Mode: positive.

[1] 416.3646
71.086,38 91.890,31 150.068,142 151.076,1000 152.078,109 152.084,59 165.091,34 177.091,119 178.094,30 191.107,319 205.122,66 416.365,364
No confident match or formula. Elutes at 8.1 min.

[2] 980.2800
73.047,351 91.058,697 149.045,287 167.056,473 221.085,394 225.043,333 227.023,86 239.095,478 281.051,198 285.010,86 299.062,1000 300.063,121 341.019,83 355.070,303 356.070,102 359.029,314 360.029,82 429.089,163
Unassigned. Elutes at 8.0 min.

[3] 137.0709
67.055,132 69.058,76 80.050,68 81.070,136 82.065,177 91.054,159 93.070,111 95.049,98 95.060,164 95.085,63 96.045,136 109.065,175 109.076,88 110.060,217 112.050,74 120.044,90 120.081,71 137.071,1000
Ion formula C7H9N2O+; adduct and structure open. Confidence 0.99. Elutes at 9.5 min.
Annotated peaks: 137.071 = C7H9N2O+ precursor; 120.044 = C7H6NO+; 110.060 = C6H8NO+; 109.076 = C6H9N2+; 96.045 = C5H6NO+; 95.060 = C5H7N2+; 95.049 = C6H7O+; 82.065 = C5H8N+; 81.070 = C6H9+; 80.050 = C5H6N+; 67.055 = C5H7+

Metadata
Sample origin: Homo sapiens
Mass spectrometer: Q Exactive
Material: human milk
MassIVE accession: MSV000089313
